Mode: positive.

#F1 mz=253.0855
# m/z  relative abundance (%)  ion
253.0856  100  C16H13O3+ (precursor)
221.0596  87  C15H9O2+ (CH4O lost)
222.0623  10
193.0651  10  C14H9O+ (C2H4O2 lost)
Assignment: Composition C16H13O3+; not identified further. Estimated probability 0.99. Retention 13.1 min.

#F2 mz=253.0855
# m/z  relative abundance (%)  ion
253.0853  100  C16H13O3+ (precursor)
221.0593  95  C15H9O2+ (CH4O lost)
193.0643  7  C14H9O+ (C2H4O2 lost)
222.0626  7
Assignment: Composition C16H13O3+; not identified further. Estimated probability 0.99. Retention 13.3 min.

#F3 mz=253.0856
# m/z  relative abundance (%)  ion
253.0855  100  C16H13O3+ (precursor)
221.0594  94  C15H9O2+ (CH4O lost)
222.0630  12
193.0645  8  C14H9O+ (C2H4O2 lost)
Assignment: Composition C16H13O3+; not identified further. Estimated probability 0.99. Retention 13.7 min.

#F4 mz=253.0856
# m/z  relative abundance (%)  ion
253.0854  100  C16H13O3+ (precursor)
221.0593  84  C15H9O2+ (CH4O lost)
222.0627  9
193.0643  8  C14H9O+ (C2H4O2 lost)
Assignment: Composition C16H13O3+; not identified further. Estimated probability 0.99. Retention 13.9 min.

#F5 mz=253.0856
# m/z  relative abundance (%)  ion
253.0855  100  C16H13O3+ (precursor)
221.0594  78  C15H9O2+ (CH4O lost)
222.0624  9
193.0645  7  C14H9O+ (C2H4O2 lost)
Assignment: Composition C16H13O3+; not identified further. Estimated probability 0.99. Retention 14.0 min.

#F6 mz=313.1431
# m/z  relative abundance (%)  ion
91.0541  100  C7H7+
149.0231  44  C8H5O3+
147.1034  5
92.0574  4
Assignment: Benzyl butyl phthalate, CCCCOC(=O)c1ccccc1C(=O)OCc1ccccc1 or a close isomer (C19H20O4, [M+H]+). Class: Benzene and substituted derivatives. Estimated probability 0.94. Retention 14.1 min.
Possible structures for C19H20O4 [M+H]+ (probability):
  Benzyl butyl phthalate, CCCCOC(=O)c1ccccc1C(=O)OCc1ccccc1 (0.94)
  other (0.06)

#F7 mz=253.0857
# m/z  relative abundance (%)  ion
253.0856  100  C16H13O3+ (precursor)
221.0595  65  C15H9O2+ (CH4O lost)
193.0647  10  C14H9O+ (C2H4O2 lost)
222.0622  8
Assignment: Composition C16H13O3+; not identified further. Estimated probability 0.99. Retention 14.2 min.

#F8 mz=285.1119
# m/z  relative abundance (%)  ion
253.0861  100  C16H13O3+ (CH4O lost)
225.0904  89  C15H13O2+ (C2H4O2 lost)
131.0489  79  C9H7O+
191.0699  71  C11H11O3+ (C6H6O lost)
285.1120  64  C17H17O4+ (precursor)
154.0619  43
167.0700  32  C9H11O3+
210.0677  23
238.0629  12
75.0258  12
Assignment: Composition C17H17O4+; not identified further. Estimated probability 1.00. Retention 14.3 min.

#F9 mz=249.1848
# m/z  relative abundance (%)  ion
161.0958  100  C11H13O+ (C5H12O lost)
118.0776  31
84.9597  30
231.1021  7
125.9859  5
133.0648  5  C9H9O+
136.0809  4
162.0982  4
219.9900  4
76.0729  4
Assignment: Composition C16H25O2+; not identified further. May be an in-source fragment. Estimated probability 0.95. Retention 14.4 min.

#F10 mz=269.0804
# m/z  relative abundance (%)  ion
269.0802  100  C16H13O4+ (precursor)
227.0697  17  C14H11O3+ (C2H2O lost)
237.0536  13  C15H9O3+ (CH4O lost)
241.0840  9  C15H13O3+ (CO lost)
209.0592  8  C14H9O2+ (C2H4O2 lost)
254.0567  6
181.0632  2  C13H9O+ (C3H4O3 lost)
186.8998  2
187.0084  2
209.0943  2
Assignment: Composition C16H13O4+; not identified further. Estimated probability 1.00. Retention 14.4 min.

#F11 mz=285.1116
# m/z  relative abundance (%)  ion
253.0853  100  C16H13O3+ (CH4O lost)
225.0906  77  C15H13O2+ (C2H4O2 lost)
131.0490  75  C9H7O+
191.0698  70  C11H11O3+ (C6H6O lost)
285.1119  61  C17H17O4+ (precursor)
154.0620  27
167.0704  26  C9H11O3+
210.0671  22
254.0901  15
238.0616  12
Assignment: Composition C17H17O4+; not identified further. Estimated probability 1.00. Retention 14.5 min.

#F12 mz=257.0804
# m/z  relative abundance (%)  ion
257.0801  100  C15H13O4+ (precursor)
137.0231  37  C7H5O3+
147.0440  30  C9H7O2+
197.0592  26  C13H9O2+ (C2H4O2 lost)
179.0340  24  C9H7O4+ (C6H6 lost)
211.0756  22  C14H11O2+ (CH2O2 lost)
225.0548  13  C14H9O3+ (CH4O lost)
229.0856  12  C14H13O3+ (CO lost)
239.0694  12  C15H11O3+ (H2O lost)
161.0592  7  C10H9O2+ (C5H4O2 lost)
Assignment: Composition C15H13O4+; not identified further. Class: Linear 1,3-diarylpropanoids. Estimated probability 1.00. Retention 14.5 min.

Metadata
The study covers: Bacteria, Fungi
Acquired on: Q Exactive Plus
Extract: 50% methanol soak
Method: reverse phase LC-MS/MS, Q Exactive Plus
Material: wood shavings extract
Study: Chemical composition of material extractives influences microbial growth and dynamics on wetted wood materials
